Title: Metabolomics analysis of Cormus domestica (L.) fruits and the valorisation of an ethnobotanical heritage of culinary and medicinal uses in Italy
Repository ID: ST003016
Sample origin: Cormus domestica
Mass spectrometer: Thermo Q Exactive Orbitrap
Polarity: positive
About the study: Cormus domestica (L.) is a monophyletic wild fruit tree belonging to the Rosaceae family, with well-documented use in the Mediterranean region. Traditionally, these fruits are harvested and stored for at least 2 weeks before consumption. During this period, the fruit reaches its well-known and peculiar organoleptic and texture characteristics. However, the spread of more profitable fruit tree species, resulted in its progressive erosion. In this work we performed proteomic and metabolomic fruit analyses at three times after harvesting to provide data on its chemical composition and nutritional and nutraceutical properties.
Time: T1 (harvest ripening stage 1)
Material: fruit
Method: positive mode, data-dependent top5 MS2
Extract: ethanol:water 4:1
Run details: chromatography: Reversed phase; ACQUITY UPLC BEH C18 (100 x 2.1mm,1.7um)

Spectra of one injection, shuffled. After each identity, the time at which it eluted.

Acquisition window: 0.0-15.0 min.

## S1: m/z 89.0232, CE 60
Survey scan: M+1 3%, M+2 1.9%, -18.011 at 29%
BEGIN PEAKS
71.0128, 100.0 (C3H3O2+)
72.0444, 20.5
57.0336, 14.3
72.0808, 12.8
89.0234, 11.1 (precursor)
56.9650, 8.0
61.0285, 7.8 (C2H5O2+)
72.9372, 7.1
60.9578, 6.4
55.0544, 3.9
56.9424, 3.8
59.0493, 2.9
END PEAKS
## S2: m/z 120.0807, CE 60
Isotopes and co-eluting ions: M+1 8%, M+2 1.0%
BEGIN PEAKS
120.0809, 100.0 (precursor)
103.0543, 72.2 (C8H7+)
95.0492, 13.6
93.0700, 12.1 (C7H9+)
91.0543, 12.0 (C7H7+)
105.0449, 10.7
77.0386, 4.1 (C6H5+)
106.0039, 3.9
55.9346, 3.3
65.0386, 1.8
118.0653, 1.6
END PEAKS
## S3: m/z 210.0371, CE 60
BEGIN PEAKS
129.0184, 100.0 (C5H5O4+)
68.9972, 62.2 (C3HO2+)
157.0134, 40.6 (C6H5O5+)
139.0028, 34.7
111.0079, 27.8 (C5H3O3+)
147.0290, 27.1 (C5H7O5+)
175.0238, 15.1
87.0078, 12.1 (C3H3O3+)
55.9346, 10.1
90.9477, 7.6
166.0474, 7.1 (C6H9NNaO3+)
210.0376, 7.1 (precursor)
115.0029, 4.8 (C4H3O4+)
72.9372, 4.4
END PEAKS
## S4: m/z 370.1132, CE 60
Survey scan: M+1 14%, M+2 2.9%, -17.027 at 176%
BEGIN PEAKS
179.0341, 100.0 (C9H7O4+)
95.0493, 89.3 (C6H7O+)
133.0286, 63.7 (C8H5O2+)
105.0337, 35.9 (C7H5O+)
111.0442, 32.8 (C6H7O2+)
83.0492, 31.8 (C5H7O+)
107.0493, 30.0 (C7H7O+)
67.0543, 26.4 (C5H7+)
161.0237, 25.1 (C9H5O3+)
151.0392, 23.6 (C8H7O3+)
77.0386, 22.9 (C6H5+)
123.0441, 20.0 (C7H7O2+)
105.0447, 17.5
157.0499, 16.6 (C7H9O4+)
END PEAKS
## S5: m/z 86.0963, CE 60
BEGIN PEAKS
86.0965, 100.0 (precursor)
69.0699, 73.7 (C5H9+)
57.0575, 31.8
58.0370, 23.9
56.0497, 18.4 (C3H6N+)
56.0214, 16.2
69.0335, 15.5
57.0337, 9.4
58.0652, 8.4 (C3H8N+)
55.0181, 4.1
53.0025, 2.4
END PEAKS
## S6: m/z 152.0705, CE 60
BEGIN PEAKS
124.0758, 100.0 (C7H10NO+)
152.0710, 41.7 (precursor)
79.0543, 37.1 (C6H7+)
106.0652, 36.4 (C7H8N+)
58.0653, 27.9
59.0731, 15.0
95.0492, 10.9 (C6H7O+)
105.0449, 8.1
107.9599, 3.7
77.0386, 3.5
107.0494, 3.3
110.0350, 3.0
106.0043, 2.1
END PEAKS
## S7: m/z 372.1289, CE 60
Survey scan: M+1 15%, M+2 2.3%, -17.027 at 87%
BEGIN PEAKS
163.0391, 100.0 (C9H7O3+)
89.0387, 51.1 (C7H5+)
135.0442, 38.2 (C8H7O2+)
117.0336, 23.6 (C8H5O+)
145.0285, 17.1 (C9H5O2+)
79.0543, 5.9 (C6H7+)
107.0493, 5.9 (C7H7O+)
95.0493, 4.7 (C6H7O+)
63.0229, 3.1
105.0449, 2.6
END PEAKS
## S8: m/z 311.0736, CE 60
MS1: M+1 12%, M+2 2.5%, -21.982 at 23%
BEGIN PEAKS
311.0742, 100.0 (precursor)
149.0210, 52.1 (C6H6NaO3+)
185.0423, 11.6 (C6H10NaO5+)
186.0304, 5.0
56.9650, 4.5
END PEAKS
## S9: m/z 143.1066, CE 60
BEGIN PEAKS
79.0543, 100.0 (C6H7+)
125.0235, 45.9
81.0699, 43.7 (C6H9+)
91.0543, 40.2 (C7H7+)
97.0285, 37.2
95.0857, 36.0 (C7H11+)
69.0336, 35.1 (C4H5O+)
55.0545, 28.9 (C4H7+)
67.0543, 27.1 (C5H7+)
69.0699, 26.1 (C5H9+)
97.0649, 21.3 (C6H9O+)
71.0492, 19.0 (C4H7O+)
83.0492, 17.1 (C5H7O+)
95.0492, 16.3 (C6H7O+)
END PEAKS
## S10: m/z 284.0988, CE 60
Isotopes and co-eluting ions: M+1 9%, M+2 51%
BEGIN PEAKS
152.0568, 100.0 (C5H6N5O+)
153.0408, 27.9 (C5H5N4O2+)
135.0302, 13.7 (C5H3N4O+)
110.0350, 10.5 (C4H4N3O+)
128.0456, 5.1 (C4H6N3O2+)
87.0441, 2.8
END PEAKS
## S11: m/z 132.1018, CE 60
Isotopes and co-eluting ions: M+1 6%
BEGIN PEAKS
86.0965, 100.0 (C5H12N+)
69.0699, 8.2 (C5H9+)
132.1019, 2.4 (precursor)
87.0441, 2.0
END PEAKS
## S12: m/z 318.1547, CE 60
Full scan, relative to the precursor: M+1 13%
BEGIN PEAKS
85.0285, 100.0 (C4H5O2+)
121.0651, 40.1 (C8H9O+)
69.0337, 29.0 (C4H5O+)
97.0284, 23.6 (C5H5O2+)
145.0495, 15.3 (C6H9O4+)
127.0393, 13.7 (C6H7O3+)
81.0336, 12.2 (C5H5O+)
61.0284, 12.1 (C2H5O2+)
109.0285, 7.9 (C6H5O2+)
91.0544, 7.8 (C7H7+)
86.0965, 7.6
103.0548, 6.9 (C8H7+)
57.0336, 6.3 (C3H5O+)
93.0697, 5.7 (C7H9+)
END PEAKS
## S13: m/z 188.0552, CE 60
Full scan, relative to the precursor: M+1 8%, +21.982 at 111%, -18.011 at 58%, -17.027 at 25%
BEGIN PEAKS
142.0500, 100.0 (C6H8NO3+)
114.0551, 86.8 (C5H8NO2+)
56.0497, 41.7 (C3H6N+)
66.0339, 23.7 (C4H4N+)
170.0450, 22.7 (C7H8NO4+)
102.0551, 13.5 (C4H8NO2+)
142.0864, 12.7
87.0078, 11.5 (C3H3O3+)
146.0812, 8.6
83.0492, 5.7 (C5H7O+)
100.0393, 5.7 (C4H6NO2+)
100.0757, 5.6 (C5H10NO+)
96.0808, 5.5
68.0495, 5.3 (C4H6N+)
END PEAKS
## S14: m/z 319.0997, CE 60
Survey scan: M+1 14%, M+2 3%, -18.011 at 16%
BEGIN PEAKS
319.1000, 100.0 (precursor)
157.0473, 60.4 (C5H10NaO4+)
130.9820, 43.7
116.9663, 24.8
196.9926, 20.4 (C4H5O9+)
185.0420, 18.8 (C6H10NaO5+)
80.9449, 6.6
144.9974, 5.9 (CH5O8+)
273.0940, 5.8 (C10H18NaO7+)
203.0519, 5.5 (C6H12NaO6+)
85.0283, 4.9 (C4H5O2+)
155.0601, 4.7
257.1005, 4.6 (C10H18NaO6+)
211.0085, 4.3 (C5H7O9+)
END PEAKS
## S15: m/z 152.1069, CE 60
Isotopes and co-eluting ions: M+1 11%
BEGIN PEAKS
91.0544, 100.0 (C7H7+)
152.1071, 7.7 (precursor)
58.0653, 4.8 (C3H8N+)
65.0387, 3.5
59.0732, 2.8
END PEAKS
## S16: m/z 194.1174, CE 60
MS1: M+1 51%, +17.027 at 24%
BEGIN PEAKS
194.1178, 100.0 (precursor)
135.0441, 99.6 (C8H7O2+)
107.0492, 79.0 (C7H7O+)
148.1122, 49.0 (C10H14N+)
176.1073, 31.2
58.0653, 22.5 (C3H8N+)
79.0542, 11.2 (C6H7+)
95.0493, 9.2 (C6H7O+)
105.0448, 6.4
116.9719, 5.6
117.9800, 5.2
96.0525, 4.3
120.0810, 4.2
138.0916, 4.2
END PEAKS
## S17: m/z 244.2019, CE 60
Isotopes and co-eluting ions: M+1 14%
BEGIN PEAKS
114.0915, 100.0 (C6H12NO+)
244.2021, 39.9 (precursor)
227.1757, 33.7 (C12H23N2O2+)
69.0699, 24.8 (C5H9+)
131.1180, 21.0 (C6H15N2O+)
79.0544, 19.2 (C6H7+)
96.0809, 17.7 (C6H10N+)
72.0807, 7.3 (C4H10N+)
97.0650, 6.8 (C6H9O+)
71.0857, 5.2 (C5H11+)
68.0495, 3.1
95.0492, 3.1
186.9692, 3.0
146.9738, 2.9
END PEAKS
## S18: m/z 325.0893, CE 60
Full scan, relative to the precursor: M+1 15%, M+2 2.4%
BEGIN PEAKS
325.0899, 100.0 (precursor)
85.0284, 11.9 (C4H5O2+)
69.0336, 7.2 (C4H5O+)
127.0392, 6.0 (C6H7O3+)
97.0283, 4.4 (C5H5O2+)
185.0426, 4.3 (C6H10NaO5+)
162.0291, 2.6 (C7H7NaO3+•)
145.0500, 2.5 (C6H9O4+)
93.0366, 2.4
99.0440, 2.3 (C5H7O2+)
55.0178, 1.6 (C3H3O+)
81.0336, 1.6 (C5H5O+)
168.9188, 1.2
90.9480, 1.2
END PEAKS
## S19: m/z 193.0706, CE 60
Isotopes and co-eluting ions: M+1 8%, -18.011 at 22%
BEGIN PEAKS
83.0492, 100.0 (C5H7O+)
95.0493, 81.2 (C6H7O+)
111.0442, 67.6 (C6H7O2+)
69.0335, 50.2 (C4H5O+)
129.0547, 48.2 (C6H9O3+)
67.0542, 31.5 (C5H7+)
65.0387, 30.6 (C5H5+)
139.0391, 22.9 (C7H7O3+)
55.0545, 21.1 (C4H7+)
93.0337, 20.0 (C6H5O+)
85.0286, 19.6 (C4H5O2+)
147.0655, 16.5 (C6H11O4+)
105.0449, 12.5
157.0503, 8.5
END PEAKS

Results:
S1 (89.0232): Likely formula C3H4O3 ([M+H]+, ion C3H5O3+). Observed at 144 s.
Possible structures for C3H4O3 [M+H]+ (probability): Pyruvic acid, CC(=O)C(=O)O (15%); 3-Oxopropanoic acid, O=CCC(=O)O (15%); Glucic acid, O=CC(O)C=O (5%); not listed (65%)
S2 (120.0807): The ion is C8H10N+. Possibly formed in the source. Observed at 115 s.
S3 (210.0371): The ion is C7H9NNaO5+. Class: Carboxylic acids and derivatives. This ion alone may not settle the call. Observed at 44 s.
S4 (370.1132): The ion is C16H20NO9+. Observed at 166 s.
S5 (86.0963): The ion is C5H12N+. Possibly formed in the source. Observed at 56 s.
S6 (152.0705): The ion is C8H10NO2+. Observed at 52 s.
S7 (372.1289): Likely formula C16H18O9 ([M+NH4]+, ion C16H22NO9+). Class: Cinnamic acids and derivatives. Observed at 163 s.
Possible structures for C16H18O9 [M+NH4]+ (probability): Chlorogenic Acid, O=C(C=Cc1ccc(O)c(O)c1)OC1CC(O)(C(=O)O)CC(O)C1O (10%); not listed (90%)
S8 (311.0736): Likely formula C12H16O8 ([M+Na]+, ion C12H16NaO8+). Class: Organooxygen compounds. Observed at 141 s.
Possible structures for C12H16O8 [M+Na]+ (probability): Cc1occc(=O)c1OC1OC(CO)C(O)C(O)C1O (11%); not listed (89%)
S9 (143.1066): Likely formula C8H14O2 ([M+H]+, ion C8H15O2+). Observed at 173 s.
S10 (284.0988): Likely formula C10H13N5O5 ([M+H]+, ion C10H14N5O5+). Class: Purine nucleosides. Observed at 62 s.
Possible structures for C10H13N5O5 [M+H]+ (probability): Guanosine, Nc1nc2c(ncn2C2OC(CO)C(O)C2O)c(=O)[nH]1 (43%); not listed (57%)
S11 (132.1018): Likely formula C6H13NO2 ([M+H]+, ion C6H14NO2+). Class: Carboxylic acids and derivatives. Observed at 63 s.
Possible structures for C6H13NO2 [M+H]+ (probability): Leucine, CC(C)CC(N)C(=O)O (27%); Isoleucine, CCC(C)C(N)C(=O)O (7%); Norleucine, CCCCC(N)C(=O)O (3%); not listed (63%)
S12 (318.1547): The ion is C14H24NO7+. Class: Organooxygen compounds. Observed at 172 s.
S13 (188.0552): The ion is C7H10NO5+. Class: Carboxylic acids and derivatives. Observed at 45 s.
S14 (319.0997): Likely formula C11H20O9 ([M+Na]+, ion C11H20NaO9+). Observed at 43 s.
S15 (152.1069): The ion is C9H14NO+. Class: Benzene and substituted derivatives. Observed at 160 s.
S16 (194.1174): Level 3: C11H15NO2 | [M+H]+ | CCCNC(C(=O)O)c1ccccc1 or isomer Alternative with the same formula: Butyl 4-aminobenzoate (CCCCOC(=O)c1ccc(N)cc1). Observed at 172 s.
S17 (244.2019): The ion is C12H26N3O2+. Observed at 105 s.
S18 (325.0893): Likely formula C13H18O8 ([M+Na]+, ion C13H18NaO8+). Class: Organooxygen compounds. Observed at 86 s.
S19 (193.0706): Quinic acid, C7H12O6, [M+H]+, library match (level 2). SMILES O=C(O)C1(O)CC(O)C(O)C(O)C1. Belongs to Organic oxygen compounds > Organooxygen compounds. Observed at 164 s.
